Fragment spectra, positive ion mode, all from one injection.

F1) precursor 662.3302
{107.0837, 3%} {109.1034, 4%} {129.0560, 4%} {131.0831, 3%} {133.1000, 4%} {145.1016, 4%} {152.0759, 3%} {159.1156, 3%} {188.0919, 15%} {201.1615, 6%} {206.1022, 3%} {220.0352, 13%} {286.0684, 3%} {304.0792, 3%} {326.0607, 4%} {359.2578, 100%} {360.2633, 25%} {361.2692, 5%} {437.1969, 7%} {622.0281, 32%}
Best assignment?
Likely formula C31H52NO12P ([M+H]+, ion C31H53NO12P+). Likely class: Glycerophospholipids. Retention 377 s.
Possible structures for C31H52NO12P [M+H]+ (probability): CCC=CCC=CCC=CCC=CCC=CCCCC(=O)OC(CO)COP(=O)(O)OCCNCC1(O)OCC(O)C(O)C1O (in silico) 0.18; CCC=CCC=CCC=CCC=CCC=CCCCC(=O)OCC(O)COP(=O)(O)OCCNCC1(O)OCC(O)C(O)C1O (in silico) 0.05; other 0.77
Peaks: 145.1016 C11H13+; 188.0919 C8H14NO4+; 359.2578 C23H35O3+

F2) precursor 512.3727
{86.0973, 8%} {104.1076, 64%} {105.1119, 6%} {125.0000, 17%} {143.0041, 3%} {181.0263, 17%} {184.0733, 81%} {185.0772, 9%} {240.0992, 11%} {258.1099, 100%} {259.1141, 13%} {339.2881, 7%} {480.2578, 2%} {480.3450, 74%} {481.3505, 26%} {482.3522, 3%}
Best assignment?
Likely formula C25H54NO7P ([M+H]+, ion C25H55NO7P+). Likely class: Glycerophospholipids. Retention 427 s.
Possible structures for C25H54NO7P [M+H]+ (probability): 1-O-(2-methoxyhexadecyl)-glycerol-3-phosphocholine, CCCCCCCCCCCCCCC(COCC(O)COP(=O)([O-])OCC[N+](C)(C)C)OC 0.23; CCCCCCCCCCCCCCCC(OC)OCC(O)COP(=O)([O-])OCC[N+](C)(C)C (in silico) 0.13; other 0.64
Peaks: 86.0973 C5H12N+; 104.1076 C5H14NO+; 125.0000 C2H6O4P+; 181.0263 C5H10O5P+; 184.0733 C5H15NO4P+; 240.0992 C8H19NO5P+; 258.1099 C8H21NO6P+; 480.3450 C24H51NO6P+ (loss of CH4O)

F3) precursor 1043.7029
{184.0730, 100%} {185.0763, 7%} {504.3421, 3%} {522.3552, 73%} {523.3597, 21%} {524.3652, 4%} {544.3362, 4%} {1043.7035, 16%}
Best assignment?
Composition C52H105N2O14P2+; not identified further. Likely class: Glycerophospholipids. Retention 426 s.
Peaks: 184.0730 C5H15NO4P+; 1043.7035 C52H105N2O14P2+ precursor

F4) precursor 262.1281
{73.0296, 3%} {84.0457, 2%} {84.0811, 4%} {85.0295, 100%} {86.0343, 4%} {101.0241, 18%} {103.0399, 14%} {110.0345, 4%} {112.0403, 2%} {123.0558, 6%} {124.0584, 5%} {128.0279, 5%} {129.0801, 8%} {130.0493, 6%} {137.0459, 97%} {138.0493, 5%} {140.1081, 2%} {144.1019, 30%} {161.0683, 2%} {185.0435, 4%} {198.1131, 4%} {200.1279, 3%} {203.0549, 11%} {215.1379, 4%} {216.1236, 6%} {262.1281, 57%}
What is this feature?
acylcarnitine; CAR 4:1;O2; C11H19NO6; [M+H]+. The places of the oxygens and of any double bond are not determined. Retention 20 s.
Peaks: 84.0811 C5H10N+; 85.0295 C4H5O2+; 101.0241 C4H5O3+; 103.0399 C4H7O3+; 130.0493 C5H8NO3+; 144.1019 C7H14NO2+; 203.0549 C8H11O6+ (loss of C3H9N); 216.1236 C10H18NO4+ (loss of CH2O2); 262.1281 C11H20NO6+ precursor

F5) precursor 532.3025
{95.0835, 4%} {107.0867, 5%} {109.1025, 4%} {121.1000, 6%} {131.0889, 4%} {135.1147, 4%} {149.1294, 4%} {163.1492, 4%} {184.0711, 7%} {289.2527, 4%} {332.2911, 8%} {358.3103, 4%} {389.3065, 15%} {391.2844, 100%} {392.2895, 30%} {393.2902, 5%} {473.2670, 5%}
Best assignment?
Composition C26H47NO8P+; not identified further. Likely class: Glycerophospholipids. Retention 433 s.
Peaks: 107.0867 C8H11+; 163.1492 C12H19+; 389.3065 C25H41O3+; 391.2844 C24H39O4+; 473.2670 C24H42O7P+ (loss of C2H5NO)

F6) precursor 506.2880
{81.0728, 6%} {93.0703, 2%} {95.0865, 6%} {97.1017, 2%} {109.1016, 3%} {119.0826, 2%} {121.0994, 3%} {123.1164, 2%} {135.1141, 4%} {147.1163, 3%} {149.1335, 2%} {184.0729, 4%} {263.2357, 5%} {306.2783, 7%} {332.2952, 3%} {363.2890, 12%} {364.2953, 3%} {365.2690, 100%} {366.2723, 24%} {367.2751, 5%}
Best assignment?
Composition C24H45NO8P+; not identified further. Likely class: Glycerophospholipids. Retention 419 s.
Peaks: 95.0865 C7H11+; 363.2890 C23H39O3+; 365.2690 C22H37O4+

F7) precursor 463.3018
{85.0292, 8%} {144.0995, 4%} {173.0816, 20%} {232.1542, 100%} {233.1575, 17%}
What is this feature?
Composition C22H43N2O8+; not identified further. Retention 46 s.
Peaks: 85.0292 C4H5O2+; 173.0816 C8H13O4+; 232.1542 C11H22NO4+

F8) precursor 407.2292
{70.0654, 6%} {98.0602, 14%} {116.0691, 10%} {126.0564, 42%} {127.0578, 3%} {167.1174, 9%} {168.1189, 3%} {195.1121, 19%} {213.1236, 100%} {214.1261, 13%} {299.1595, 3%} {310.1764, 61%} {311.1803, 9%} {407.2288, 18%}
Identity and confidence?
Likely formula C20H30N4O5 ([M+H]+, ion C20H31N4O5+). Retention 35 s.
Possible structures for C20H30N4O5 [M+H]+ (probability): O=C(O)C1CCCN1C(=O)C1CCCN1C(=O)C1CCCN1C(=O)C1CCCN1 (in silico) 0.22; O=C(OC(=O)C1CCCN1C(=O)C1CCCN1)C1CCCN1C(=O)C1CCCN1 0.04; other 0.74
Peaks: 70.0654 C4H8N+; 98.0602 C5H8NO+; 167.1174 C9H15N2O+; 213.1236 C10H17N2O3+; 310.1764 C15H24N3O4+ (loss of C5H7NO); 407.2288 C20H31N4O5+ precursor

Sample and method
Source given for the study: food metagenome
Mass spectrometer: maXis
Material: food
Extract: ethanol-water
Method: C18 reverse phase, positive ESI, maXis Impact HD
Data set: GFOP - Food - Plate1-26;28
